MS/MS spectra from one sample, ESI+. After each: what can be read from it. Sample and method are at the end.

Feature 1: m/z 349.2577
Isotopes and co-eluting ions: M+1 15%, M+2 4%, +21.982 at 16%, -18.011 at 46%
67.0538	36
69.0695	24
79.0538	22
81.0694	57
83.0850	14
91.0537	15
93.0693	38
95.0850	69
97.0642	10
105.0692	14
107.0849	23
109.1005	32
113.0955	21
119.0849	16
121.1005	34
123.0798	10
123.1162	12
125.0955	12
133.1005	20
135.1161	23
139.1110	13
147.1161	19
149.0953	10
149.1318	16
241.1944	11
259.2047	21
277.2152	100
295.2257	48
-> C18H37O6+; most likely C18H36O6 as [M+H]+. No structure assigned. Class: Fatty Acyls. It comes off at 2.6 min. Collision energy 35.
Structure candidates for C18H36O6 [M+H]+, most likely first: 9,10,12,13-Tetrahydroxyoctadecanoic acid, CCCCCC(O)C(O)CC(O)C(O)CCCCCCCC(=O)O 19%; O=C(O)CCCCCCCC(O)CCC(O)C(O)CCCCCO (in silico) 5%; none of these 76%
Annotated peaks: 295.2257 = C18H31O3+ (loss of 3 H2O); 277.2152 = C18H29O2+ (loss of H8O4); 259.2047 = C18H27O+ (loss of H10O5); 149.1318 = C11H17+; 149.0953 = C10H13O+; 147.1161 = C11H15+; 139.1110 = C9H15O+; 135.1161 = C10H15+; 133.1005 = C10H13+; 125.0955 = C8H13O+; 123.1162 = C9H15+; 123.0798 = C8H11O+; 121.1005 = C9H13+; 119.0849 = C9H11+; 113.0955 = C7H13O+; 109.1005 = C8H13+; 107.0849 = C8H11+; 105.0692 = C8H9+; 97.0642 = C6H9O+; 95.0850 = C7H11+; 93.0693 = C7H9+; 91.0537 = C7H7+; 83.0850 = C6H11+; 81.0694 = C6H9+; 79.0538 = C6H7+; 69.0695 = C5H9+; 67.0538 = C5H7+

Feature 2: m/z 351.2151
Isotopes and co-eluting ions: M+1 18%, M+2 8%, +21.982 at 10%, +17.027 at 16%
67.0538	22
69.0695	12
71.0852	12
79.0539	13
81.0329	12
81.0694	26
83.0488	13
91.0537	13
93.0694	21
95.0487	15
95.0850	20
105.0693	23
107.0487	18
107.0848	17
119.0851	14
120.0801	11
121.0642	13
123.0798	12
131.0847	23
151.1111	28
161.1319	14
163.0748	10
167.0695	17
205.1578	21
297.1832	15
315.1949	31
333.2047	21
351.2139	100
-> Precursor ion composition C20H31O5+; no structure assigned. It comes off at 2.6 min. Collision energy 35.
Annotated peaks: 351.2139 = C20H31O5+ precursor; 333.2047 = C20H29O4+ (loss of H2O); 315.1949 = C20H27O3+ (loss of 2 H2O); 297.1832 = C20H25O2+ (loss of 3 H2O); 205.1578 = C14H21O+ (loss of C6H10O4); 167.0695 = C9H11O3+ (loss of C11H20O2); 163.0748 = C10H11O2+ (loss of C10H20O3); 161.1319 = C12H17+ (loss of C8H14O5); 151.1111 = C10H15O+; 131.0847 = C10H11+; 123.0798 = C8H11O+; 121.0642 = C8H9O+; 119.0851 = C9H11+; 107.0848 = C8H11+; 107.0487 = C7H7O+; 105.0693 = C8H9+; 95.0850 = C7H11+; 95.0487 = C6H7O+; 93.0694 = C7H9+; 91.0537 = C7H7+; 83.0488 = C5H7O+; 81.0694 = C6H9+; 81.0329 = C5H5O+; 79.0539 = C6H7+; 71.0852 = C5H11+; 69.0695 = C5H9+; 67.0538 = C5H7+

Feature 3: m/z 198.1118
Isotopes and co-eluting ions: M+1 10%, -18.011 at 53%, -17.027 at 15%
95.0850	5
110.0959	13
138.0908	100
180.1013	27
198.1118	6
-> C10H16NO3+; most likely C10H15NO3 as [M+H]+. No structure assigned. It comes off at 2.6 min. Collision energy 35.
Annotated peaks: 198.1118 = C10H16NO3+ precursor; 180.1013 = C10H14NO2+ (loss of H2O); 138.0908 = C8H12NO+ (loss of C2H4O2); 110.0959 = C7H12N+ (loss of C3H4O3); 95.0850 = C7H11+ (loss of C3H5NO3)

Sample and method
Source: Homo sapiens
Acquired on: Obitrap ID-X Tribrid
Clinical group: deceased body donor
Decomposition stage: Skeletonised
Method: HILIC, positive ESI, metabolomics
Time: 872 days post-mortem
Material: tibial bone
Project: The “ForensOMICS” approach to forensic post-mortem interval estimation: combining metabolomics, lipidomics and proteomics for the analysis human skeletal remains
